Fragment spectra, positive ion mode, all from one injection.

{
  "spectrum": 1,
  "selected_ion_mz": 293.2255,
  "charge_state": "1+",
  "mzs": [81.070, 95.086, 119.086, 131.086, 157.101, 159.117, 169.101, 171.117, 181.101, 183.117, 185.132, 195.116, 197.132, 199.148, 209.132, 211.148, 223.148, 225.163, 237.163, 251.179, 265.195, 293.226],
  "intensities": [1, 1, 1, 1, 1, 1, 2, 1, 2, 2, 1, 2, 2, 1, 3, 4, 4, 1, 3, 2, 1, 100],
  "label": ["C6H9+", "C7H11+", "C9H11+", "C10H11+", "C12H13+", "C12H15+", "C13H13+", "C13H15+", "C14H13+", "C14H15+", "C14H17+", "C15H15+", "C15H17+", "C15H19+", "C16H17+", "C16H19+", "C17H19+", "C17H21+", "C18H21+", "C19H23+", "C20H25+", "precursor"]
}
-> The ion is C22H29+. This ion alone may not settle the call. Retention time: 10.5 min. Collision energy 25.

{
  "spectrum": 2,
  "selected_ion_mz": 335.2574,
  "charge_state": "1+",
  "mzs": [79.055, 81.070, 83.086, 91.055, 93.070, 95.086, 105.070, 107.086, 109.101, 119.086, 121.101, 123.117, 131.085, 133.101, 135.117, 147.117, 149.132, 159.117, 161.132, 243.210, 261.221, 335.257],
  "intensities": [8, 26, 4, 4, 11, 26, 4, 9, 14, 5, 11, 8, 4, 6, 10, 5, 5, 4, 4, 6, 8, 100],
  "label": ["C6H7+", "C6H9+", "C6H11+", "C7H7+", "C7H9+", "C7H11+", "C8H9+", "C8H11+", "C8H13+", "C9H11+", "C9H13+", "C9H15+", "C10H11+", "C10H13+", "C10H15+", "C11H15+", "C11H17+", "C12H15+", "C12H17+", "C18H27+", "", "precursor"]
}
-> The ion is C21H35O3+. May be an in-source fragment. Retention time: 10.3 min. Collision energy 25.

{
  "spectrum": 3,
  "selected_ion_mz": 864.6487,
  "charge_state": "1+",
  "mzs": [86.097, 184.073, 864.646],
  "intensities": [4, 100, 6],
  "label": ["", "C5H15NO4P+", "precursor"]
}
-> PC 42:5, C50H90NO8P, [M+H]+; phosphatidylcholine by its class-specific fragments. Retention time: 10.5 min. Collision energy 25.

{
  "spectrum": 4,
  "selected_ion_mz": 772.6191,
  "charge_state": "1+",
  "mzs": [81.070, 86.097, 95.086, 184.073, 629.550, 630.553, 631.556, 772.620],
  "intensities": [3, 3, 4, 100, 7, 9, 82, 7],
  "label": ["", "", "C7H11+", "C5H15NO4P+", "C41H73O4+", "", "", "precursor"]
}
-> [M+H]+ of PC O-36:2, C44H86NO7P. Retention time: 10.6 min. Collision energy 25.

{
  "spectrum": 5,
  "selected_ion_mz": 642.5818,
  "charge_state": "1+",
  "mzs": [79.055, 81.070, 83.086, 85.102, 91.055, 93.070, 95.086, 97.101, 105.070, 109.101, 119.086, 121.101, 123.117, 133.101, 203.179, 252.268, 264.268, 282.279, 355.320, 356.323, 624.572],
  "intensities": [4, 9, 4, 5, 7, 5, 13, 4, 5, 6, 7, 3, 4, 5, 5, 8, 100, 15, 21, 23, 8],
  "label": ["", "C6H9+", "", "C6H13+", "C7H7+", "C7H9+", "C7H11+", "C7H13+", "C8H9+", "C8H13+", "C9H11+", "", "", "C10H13+", "C15H23+", "C17H34N+", "C18H34N+", "C18H36NO+", "C22H43O3+", "", "C42H74NO2+"]
}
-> Formula only (level 4): C42H75NO3, [M+H]+. Retention time: 10.7 min. Collision energy 25.

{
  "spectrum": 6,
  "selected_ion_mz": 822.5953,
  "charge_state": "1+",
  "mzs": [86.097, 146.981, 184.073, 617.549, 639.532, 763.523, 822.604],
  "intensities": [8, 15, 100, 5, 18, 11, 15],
  "label": ["C5H12N+", "C2H5NaO4P+", "", "", "", "C42H77NaO8P+", "precursor"]
}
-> The ion is C45H86NNaO8P+. Class: Glycerophospholipids. This ion alone may not settle the call. Retention time: 10.6 min. Collision energy 25.

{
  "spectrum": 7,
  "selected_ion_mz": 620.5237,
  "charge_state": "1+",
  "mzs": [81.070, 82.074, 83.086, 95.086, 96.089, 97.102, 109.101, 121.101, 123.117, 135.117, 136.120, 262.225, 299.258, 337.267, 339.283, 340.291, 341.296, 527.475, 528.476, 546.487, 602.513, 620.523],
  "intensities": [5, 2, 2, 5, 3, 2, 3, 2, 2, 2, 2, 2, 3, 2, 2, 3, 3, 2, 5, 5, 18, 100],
  "label": ["C6H9+", "", "C6H11+", "C7H11+", "", "C7H13+", "C8H13+", "C9H13+", "C9H15+", "C10H15+", "", "", "C18H35O3+", "", "", "", "", "", "", "C35H64NO3+", "C38H68NO4+", "precursor"]
}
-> Best ion formula, uncertain: C38H70NO5+. Retention time: 10.2 min. Collision energy 25.

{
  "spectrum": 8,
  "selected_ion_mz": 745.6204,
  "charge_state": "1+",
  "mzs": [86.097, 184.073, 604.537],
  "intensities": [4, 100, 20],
  "label": ["", "C5H15NO4P+", ""]
}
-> SM 37:1;O2, C42H85N2O6P, [M+H]+; sphingomyelin by its class-specific fragments. Only the total of carbons and double bonds is known. Retention time: 10.2 min. Collision energy 25.

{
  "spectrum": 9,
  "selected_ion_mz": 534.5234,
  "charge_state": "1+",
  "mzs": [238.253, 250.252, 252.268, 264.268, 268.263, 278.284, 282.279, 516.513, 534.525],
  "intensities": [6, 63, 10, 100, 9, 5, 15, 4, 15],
  "label": ["C16H32N+", "C17H32N+", "C17H34N+", "C18H34N+", "C17H34NO+", "C19H36N+", "C18H36NO+", "C35H66NO+", "precursor"]
}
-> The ion is C35H68NO2+. Class: Sphingolipids. Retention time: 10.5 min. Collision energy 25.

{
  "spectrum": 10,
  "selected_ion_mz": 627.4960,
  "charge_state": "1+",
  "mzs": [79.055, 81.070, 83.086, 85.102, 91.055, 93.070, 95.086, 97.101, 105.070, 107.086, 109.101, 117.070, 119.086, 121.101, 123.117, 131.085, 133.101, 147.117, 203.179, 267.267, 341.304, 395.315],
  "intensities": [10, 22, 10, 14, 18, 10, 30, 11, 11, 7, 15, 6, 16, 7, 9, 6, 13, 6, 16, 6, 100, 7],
  "label": ["C6H7+", "C6H9+", "C6H11+", "C6H13+", "C7H7+", "C7H9+", "C7H11+", "C7H13+", "C8H9+", "C8H11+", "C8H13+", "C9H9+", "C9H11+", "C9H13+", "C9H15+", "C10H11+", "C10H13+", "C11H15+", "C15H23+", "", "C21H41O3+", ""]
}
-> Best ion formula, uncertain: C38H68NaO5+. Retention time: 10.6 min. Collision energy 25.

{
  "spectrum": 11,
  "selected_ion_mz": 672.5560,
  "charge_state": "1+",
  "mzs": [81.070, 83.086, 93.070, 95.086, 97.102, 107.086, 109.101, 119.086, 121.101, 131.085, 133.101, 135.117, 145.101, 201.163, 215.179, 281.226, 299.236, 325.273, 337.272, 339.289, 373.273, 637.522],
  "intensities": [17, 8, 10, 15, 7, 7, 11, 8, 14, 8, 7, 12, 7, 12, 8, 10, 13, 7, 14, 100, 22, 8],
  "label": ["C6H9+", "C6H11+", "C7H9+", "C7H11+", "C7H13+", "C8H11+", "C8H13+", "C9H11+", "C9H13+", "C10H11+", "C10H13+", "C10H15+", "C11H13+", "C15H21+", "C16H23+", "C21H29+", "", "C20H37O3+", "", "C21H39O3+", "C24H37O3+", "C42H69O4+"]
}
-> Head-group and chain ions give diacylglycerol: DG 18:1_21:5, C42H70O5, [M+NH4]+. Retention time: 10.4 min. Collision energy 25.

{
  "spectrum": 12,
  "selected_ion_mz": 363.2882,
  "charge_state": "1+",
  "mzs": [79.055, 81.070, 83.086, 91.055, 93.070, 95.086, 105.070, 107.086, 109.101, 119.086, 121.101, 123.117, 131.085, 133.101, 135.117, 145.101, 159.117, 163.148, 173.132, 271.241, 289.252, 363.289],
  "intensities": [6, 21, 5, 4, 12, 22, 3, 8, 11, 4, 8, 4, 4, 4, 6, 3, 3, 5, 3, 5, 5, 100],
  "label": ["C6H7+", "C6H9+", "C6H11+", "C7H7+", "C7H9+", "C7H11+", "C8H9+", "C8H11+", "C8H13+", "C9H11+", "C9H13+", "C9H15+", "C10H11+", "C10H13+", "C10H15+", "C11H13+", "C12H15+", "C12H19+", "C13H17+", "C20H31+", "C20H33O+", "precursor"]
}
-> The ion is C23H39O3+. Class: Glycerolipids. May be an in-source fragment. Retention time: 10.5 min. Collision energy 25.

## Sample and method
Organism: Mus musculus
Instrument: Thermo Q Exactive Plus Orbitrap
Study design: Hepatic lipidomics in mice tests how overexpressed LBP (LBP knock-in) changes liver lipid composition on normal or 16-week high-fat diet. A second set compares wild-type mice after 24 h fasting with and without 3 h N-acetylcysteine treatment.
Sample metadata: treatment: 24 h fasting, no NAC; method: positive mode, reversed phase C18; genotype: wild type; material: liver; chromatography: Reversed phase; ACQUITY UPLC CSH C18 (100 x 2.1mm,1.7um)
Dataset: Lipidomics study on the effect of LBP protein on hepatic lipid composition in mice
